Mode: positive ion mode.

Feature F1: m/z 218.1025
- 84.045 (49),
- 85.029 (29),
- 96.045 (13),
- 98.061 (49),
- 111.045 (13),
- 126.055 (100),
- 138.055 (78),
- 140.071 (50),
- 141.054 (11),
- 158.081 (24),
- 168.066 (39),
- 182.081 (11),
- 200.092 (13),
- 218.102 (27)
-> Composition C9H16NO5+; not identified further. Retention time: 0.9 min.
Peak assignments: 218.102: precursor | 200.092: C9H14NO4+ (loss of H2O) | 182.081: C9H12NO3+ (loss of 2 H2O) | 168.066: C8H10NO3+ (loss of CH6O2) | 158.081: C7H12NO3+ (loss of C2H4O2) | 141.054: C7H9O3+ (loss of C2H7NO2) | 140.071: C7H10NO2+ (loss of C2H6O3) | 138.055: C7H8NO2+ (loss of C2H8O3) | 126.055: C6H8NO2+ (loss of C3H8O3) | 111.045: C6H7O2+ | 98.061: C5H8NO+ | 96.045: C5H6NO+ | 85.029: C4H5O2+ | 84.045: C4H6NO+

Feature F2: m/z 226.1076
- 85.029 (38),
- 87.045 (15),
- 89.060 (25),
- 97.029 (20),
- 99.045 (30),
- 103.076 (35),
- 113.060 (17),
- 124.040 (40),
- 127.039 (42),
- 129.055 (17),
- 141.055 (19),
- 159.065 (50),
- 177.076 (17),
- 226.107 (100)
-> Formula C11H15NO4 ([M+H]+), rings plus double bonds: 5. No structure assigned. Retention time: 0.9 min.
Peak assignments: 226.107: precursor | 159.065: C7H11O4+ (loss of C4H5N) | 141.055: C7H9O3+ (loss of C4H7NO) | 129.055: C6H9O3+ (loss of C5H7NO) | 127.039: C6H7O3+ (loss of C5H9NO) | 124.040: C6H6NO2+ | 113.060: C6H9O2+ | 103.076: C5H11O2+ | 99.045: C5H7O2+ | 97.029: C5H5O2+ | 89.060: C4H9O2+ | 87.045: C4H7O2+ | 85.029: C4H5O2+

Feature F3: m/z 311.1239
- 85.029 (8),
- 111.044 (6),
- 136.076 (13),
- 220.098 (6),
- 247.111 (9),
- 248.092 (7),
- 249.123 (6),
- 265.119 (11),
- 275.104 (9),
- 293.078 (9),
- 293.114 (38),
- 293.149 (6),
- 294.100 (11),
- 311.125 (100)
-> Likely formula C14H18N2O6 ([M+H]+, ion C14H19N2O6+). Likely class: Carboxylic acids and derivatives. Retention time: 1.0 min.
Chance of each structure for C14H18N2O6 [M+H]+: 30% NC(=O)CCC(NC(Cc1ccc(O)cc1)C(=O)O)C(=O)O | 7% Glutamyltyrosine, NC(CCC(=O)NC(Cc1ccc(O)cc1)C(=O)O)C(=O)O | 5% tyrosylglutamic acid, NC(Cc1ccc(O)cc1)C(=O)NC(CCC(=O)O)C(=O)O | 58% something else
Peak assignments: 311.125: precursor | 293.114: C14H17N2O5+ (loss of H2O) | 275.104: C14H15N2O4+ (loss of 2 H2O) | 265.119: C13H17N2O4+ (loss of CH2O2) | 249.123: C13H17N2O3+ (loss of CH2O3) | 248.092: C13H14NO4+ (loss of CH5NO2) | 220.098: C12H14NO3+ (loss of C2H5NO3) | 136.076: C8H10NO+ | 111.044: C6H7O2+ | 85.029: C4H5O2+

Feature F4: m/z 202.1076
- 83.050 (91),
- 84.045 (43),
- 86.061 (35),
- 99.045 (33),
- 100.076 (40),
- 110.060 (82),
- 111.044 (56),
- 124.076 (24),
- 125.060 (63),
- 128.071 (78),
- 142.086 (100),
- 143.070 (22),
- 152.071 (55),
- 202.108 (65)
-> Composition C9H16NO4+; not identified further. Retention time: 1.0 min.
Peak assignments: 202.108: precursor | 152.071: C8H10NO2+ (loss of CH6O2) | 143.070: C7H11O3+ (loss of C2H5NO) | 142.086: C7H12NO2+ (loss of C2H4O2) | 128.071: C6H10NO2+ (loss of C3H6O2) | 125.060: C7H9O2+ (loss of C2H7NO2) | 124.076: C7H10NO+ (loss of C2H6O3) | 111.044: C6H7O2+ (loss of C3H9NO2) | 110.060: C6H8NO+ (loss of C3H8O3) | 100.076: C5H10NO+ | 99.045: C5H7O2+ | 86.061: C4H8NO+ | 84.045: C4H6NO+ | 83.050: C5H7O+

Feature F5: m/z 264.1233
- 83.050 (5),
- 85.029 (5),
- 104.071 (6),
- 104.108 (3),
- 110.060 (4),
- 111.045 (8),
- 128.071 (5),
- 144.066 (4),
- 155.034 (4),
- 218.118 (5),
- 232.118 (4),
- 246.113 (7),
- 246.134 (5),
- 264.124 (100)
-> Tentative composition C14H18NO4+. Retention time: 1.0 min.
Peak assignments: 264.124: precursor | 246.113: C14H16NO3+ (loss of H2O) | 218.118: C13H16NO2+ (loss of CH2O2) | 155.034: C7H7O4+ | 144.066: C6H10NO3+ | 128.071: C6H10NO2+ | 111.045: C6H7O2+ | 110.060: C6H8NO+ | 104.071: C4H10NO2+ | 85.029: C4H5O2+ | 83.050: C5H7O+

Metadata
Source given for the study: environmental samples
Acquired on: Q Exactive
Preparation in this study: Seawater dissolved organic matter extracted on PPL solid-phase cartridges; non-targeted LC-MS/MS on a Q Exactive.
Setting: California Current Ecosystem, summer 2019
Extract: PPL solid-phase extraction
Material: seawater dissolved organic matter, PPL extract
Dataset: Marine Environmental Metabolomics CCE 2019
